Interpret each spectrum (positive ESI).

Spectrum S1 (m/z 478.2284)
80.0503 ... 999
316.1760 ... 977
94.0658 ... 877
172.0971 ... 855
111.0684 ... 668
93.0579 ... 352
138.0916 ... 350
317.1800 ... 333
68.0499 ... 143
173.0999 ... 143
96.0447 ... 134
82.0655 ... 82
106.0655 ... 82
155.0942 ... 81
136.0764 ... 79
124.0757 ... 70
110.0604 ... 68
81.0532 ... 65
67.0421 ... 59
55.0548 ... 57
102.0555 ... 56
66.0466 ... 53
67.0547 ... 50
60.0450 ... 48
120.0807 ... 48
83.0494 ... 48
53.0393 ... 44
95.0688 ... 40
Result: Likely formula C21H35NO11 ([M+H]+, ion C21H36NO11+). (p = 0.96). Observed at 429 s.
Assigned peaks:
53.0393 C4H5+
55.0548 C4H7+
60.0450 C2H6NO+
67.0547 C5H7+
68.0499 C4H6N+
80.0503 C5H6N+
82.0655 C5H8N+
83.0494 C5H7O+
93.0579 C6H7N+•
94.0658 C6H8N+
96.0447 C5H6NO+
102.0555 C4H8NO2+
106.0655 C7H8N+
110.0604 C6H8NO+
120.0807 C8H10N+
124.0757 C7H10NO+
136.0764 C8H10NO+
138.0916 C8H12NO+
172.0971 C8H14NO3+
316.1760 C15H26NO6+

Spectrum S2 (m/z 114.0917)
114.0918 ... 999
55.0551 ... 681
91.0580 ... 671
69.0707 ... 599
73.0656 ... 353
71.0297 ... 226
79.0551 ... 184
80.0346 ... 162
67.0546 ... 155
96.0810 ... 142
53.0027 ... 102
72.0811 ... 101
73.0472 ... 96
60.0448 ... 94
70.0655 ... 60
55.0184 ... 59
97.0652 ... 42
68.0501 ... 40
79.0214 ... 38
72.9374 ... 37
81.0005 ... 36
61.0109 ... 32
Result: The ion is C6H12NO+. (p = 0.99). Observed at 429 s.
Assigned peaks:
53.0027 C3HO+ loss of C3H11N
55.0184 C3H3O+ loss of C3H9N
55.0551 C4H7+ loss of C2H5NO
60.0448 C2H6NO+ loss of C4H6
67.0546 C5H7+ loss of CH5NO
68.0501 C4H6N+ loss of C2H6O
69.0707 C5H9+ loss of CH3NO
70.0655 C4H8N+ loss of C2H4O
72.0811 C4H10N+ loss of C2H2O
73.0656 C4H9O+ loss of C2H3N
79.0551 C6H7+ loss of H2O + NH3
96.0810 C6H10N+ loss of H2O
97.0652 C6H9O+ loss of NH3
114.0918 precursor

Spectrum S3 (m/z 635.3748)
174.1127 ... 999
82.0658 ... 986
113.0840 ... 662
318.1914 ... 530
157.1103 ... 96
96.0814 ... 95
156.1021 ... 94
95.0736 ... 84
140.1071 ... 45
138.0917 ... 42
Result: The ion is C30H55N2O12+. Likely class: Pyrrolizidines. (p = 0.98). Observed at 450 s.
Assigned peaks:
82.0658 C5H8N+
96.0814 C6H10N+
138.0917 C8H12NO+
140.1071 C8H14NO+
156.1021 C8H14NO2+
174.1127 C8H16NO3+
318.1914 C15H28NO6+

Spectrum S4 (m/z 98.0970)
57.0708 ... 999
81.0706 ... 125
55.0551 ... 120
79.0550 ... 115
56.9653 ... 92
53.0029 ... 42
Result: The ion is C6H12N+. (p = 0.91). Observed at 433 s.
Assigned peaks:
55.0551 C4H7+ loss of C2H5N
57.0708 C4H9+ loss of C2H3N
81.0706 C6H9+ loss of NH3

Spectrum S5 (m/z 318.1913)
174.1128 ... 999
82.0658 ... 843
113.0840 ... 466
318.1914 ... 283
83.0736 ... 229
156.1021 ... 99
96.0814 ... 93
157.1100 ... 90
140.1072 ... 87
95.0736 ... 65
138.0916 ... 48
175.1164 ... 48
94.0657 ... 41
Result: The ion is C15H28NO6+. Likely class: Pyrrolizidines. (p = 0.99). Observed at 449 s.
Assigned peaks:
82.0658 C5H8N+
94.0657 C6H8N+
96.0814 C6H10N+
138.0916 C8H12NO+
140.1072 C8H14NO+
156.1021 C8H14NO2+
174.1128 C8H16NO3+
318.1914 precursor

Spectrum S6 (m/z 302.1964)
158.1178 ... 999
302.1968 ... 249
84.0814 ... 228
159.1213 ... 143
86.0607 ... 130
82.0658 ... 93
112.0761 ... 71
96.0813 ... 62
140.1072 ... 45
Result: [M+H]+ of C15H27NO5. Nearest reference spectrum Trachelanthine, CC(C)C(O)(C(=O)OCC1CC[N+]2([O-])CCCC12)C(C)O; the fit is partial, so an isomer is as likely. Belongs to Organoheterocyclic compounds / Pyrrolizidines. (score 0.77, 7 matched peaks). Observed at 443 s.
Assigned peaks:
84.0814 C5H10N+
140.1072 C8H14NO+
158.1178 C8H16NO2+
302.1968 precursor

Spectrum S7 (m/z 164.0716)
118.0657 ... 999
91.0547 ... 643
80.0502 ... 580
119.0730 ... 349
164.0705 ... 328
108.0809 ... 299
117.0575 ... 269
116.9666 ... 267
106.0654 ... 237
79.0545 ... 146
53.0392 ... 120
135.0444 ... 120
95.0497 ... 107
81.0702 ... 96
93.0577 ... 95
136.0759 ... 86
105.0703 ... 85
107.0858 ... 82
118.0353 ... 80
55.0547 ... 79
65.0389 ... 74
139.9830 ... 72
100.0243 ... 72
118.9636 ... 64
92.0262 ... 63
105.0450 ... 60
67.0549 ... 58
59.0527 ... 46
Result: The ion is C9H10NO2+. (p = 0.92). Observed at 442 s.
Assigned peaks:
53.0392 C4H5+
55.0547 C4H7+
65.0389 C5H5+ loss of C4H5NO2
67.0549 C5H7+ loss of C4H3NO2
79.0545 C6H7+ loss of C3H3NO2
80.0502 C5H6N+ loss of C4H4O2
81.0702 C6H9+ loss of C3HNO2
91.0547 C7H7+ loss of C2H3NO2
95.0497 C6H7O+ loss of C3H3NO
105.0703 C8H9+ loss of CHNO2
106.0654 C7H8N+ loss of C2H2O2
108.0809 C7H10N+ loss of C2O2
117.0575 C8H7N+•
118.0657 C8H8N+ loss of CH2O2
119.0730 C8H9N+•
135.0444 C8H7O2+ loss of CH3N
136.0759 C8H10NO+ loss of CO
164.0705 precursor

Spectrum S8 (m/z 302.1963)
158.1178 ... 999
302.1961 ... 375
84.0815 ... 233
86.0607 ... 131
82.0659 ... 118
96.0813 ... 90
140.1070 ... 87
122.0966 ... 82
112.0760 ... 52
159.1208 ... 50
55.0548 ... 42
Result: Likely formula C15H27NO5 ([M+H]+, ion C15H28NO5+). Likely class: Pyrrolizidines. (p = 0.99). Observed at 434 s.
Assigned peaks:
55.0548 C4H7+
82.0659 C5H8N+
84.0815 C5H10N+
86.0607 C4H8NO+
96.0813 C6H10N+
112.0760 C6H10NO+
122.0966 C8H12N+
140.1070 C8H14NO+
158.1178 C8H16NO2+
302.1961 precursor
Possible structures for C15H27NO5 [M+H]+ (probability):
Megalanthonine, CC(C)C(O)(C(=O)OCC1CCN2CCC(O)C12)C(C)O (34%)
Trachelanthine, CC(C)C(O)(C(=O)OCC1CC[N+]2([O-])CCCC12)C(C)O (22%)
CC(C)C(O)(C(=O)OC1CCN2CCC(CO)C12)C(C)O (3%)
CC(C)C(O)(CO)CC(=O)OCC1CCN2CCC(O)C12 (3%)
something else (38%)

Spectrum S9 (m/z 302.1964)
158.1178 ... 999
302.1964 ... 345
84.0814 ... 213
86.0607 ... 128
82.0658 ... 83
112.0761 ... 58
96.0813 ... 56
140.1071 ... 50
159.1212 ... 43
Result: Likely formula C15H27NO5 ([M+H]+, ion C15H28NO5+). Likely class: Pyrrolizidines. (p = 0.97). Observed at 445 s.
Assigned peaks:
82.0658 C5H8N+
84.0814 C5H10N+
86.0607 C4H8NO+
96.0813 C6H10N+
112.0761 C6H10NO+
140.1071 C8H14NO+
158.1178 C8H16NO2+
302.1964 precursor
Possible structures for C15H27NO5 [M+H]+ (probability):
Megalanthonine, CC(C)C(O)(C(=O)OCC1CCN2CCC(O)C12)C(C)O (34%)
Trachelanthine, CC(C)C(O)(C(=O)OCC1CC[N+]2([O-])CCCC12)C(C)O (22%)
CC(C)C(O)(C(=O)OC1CCN2CCC(CO)C12)C(C)O (3%)
CC(C)C(O)(CO)CC(=O)OCC1CCN2CCC(O)C12 (3%)
something else (38%)

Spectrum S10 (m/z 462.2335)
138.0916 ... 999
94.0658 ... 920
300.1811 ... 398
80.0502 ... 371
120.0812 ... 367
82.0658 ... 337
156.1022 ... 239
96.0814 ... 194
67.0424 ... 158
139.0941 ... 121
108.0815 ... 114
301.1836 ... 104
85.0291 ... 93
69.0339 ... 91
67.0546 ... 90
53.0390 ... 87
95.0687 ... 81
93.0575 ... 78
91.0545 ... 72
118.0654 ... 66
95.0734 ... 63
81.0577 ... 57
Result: Likely formula C21H35NO10 ([M+H]+, ion C21H36NO10+). (p = 0.98). Observed at 427 s.
Assigned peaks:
53.0390 C4H5+
67.0546 C5H7+
69.0339 C4H5O+
80.0502 C5H6N+
82.0658 C5H8N+
85.0291 C4H5O2+
91.0545 C7H7+
94.0658 C6H8N+
96.0814 C6H10N+
108.0815 C7H10N+
118.0654 C8H8N+
120.0812 C8H10N+
138.0916 C8H12NO+
156.1022 C8H14NO2+
300.1811 C15H26NO5+

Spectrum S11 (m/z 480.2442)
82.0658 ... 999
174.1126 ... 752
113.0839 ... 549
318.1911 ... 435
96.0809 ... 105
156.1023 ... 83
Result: The ion is C21H38NO11+. (p = 0.97). Observed at 439 s.
Assigned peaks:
82.0658 C5H8N+
96.0809 C6H10N+
156.1023 C8H14NO2+
174.1126 C8H16NO3+
318.1911 C15H28NO6+

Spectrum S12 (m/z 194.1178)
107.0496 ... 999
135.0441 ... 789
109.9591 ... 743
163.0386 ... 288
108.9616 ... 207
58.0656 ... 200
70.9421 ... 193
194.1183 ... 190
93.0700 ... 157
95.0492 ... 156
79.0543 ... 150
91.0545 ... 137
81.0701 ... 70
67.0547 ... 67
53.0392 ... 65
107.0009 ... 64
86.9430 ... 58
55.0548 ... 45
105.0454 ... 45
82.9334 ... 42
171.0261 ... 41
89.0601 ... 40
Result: Likely formula C11H15NO2 ([M+H]+, ion C11H16NO2+). (p = 0.91). Observed at 450 s.
Assigned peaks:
53.0392 C4H5+
55.0548 C4H7+
58.0656 C3H8N+
67.0547 C5H7+
79.0543 C6H7+
81.0701 C6H9+
91.0545 C7H7+
93.0700 C7H9+
95.0492 C6H7O+ loss of C5H9NO
107.0496 C7H7O+ loss of C4H9NO
135.0441 C8H7O2+ loss of C3H9N
194.1183 precursor

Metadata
MS platform: Thermo-Fisher Q-Orbitrap MS/MS
Study design: Non-targeted UHPLC-Q-Exactive screening of pyrrolizidine alkaloids in Chinese medicinal plants. Runs are plant extracts.
Preparation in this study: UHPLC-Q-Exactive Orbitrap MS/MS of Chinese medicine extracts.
Project: B metadata-massive datasets upload-2021-11-1
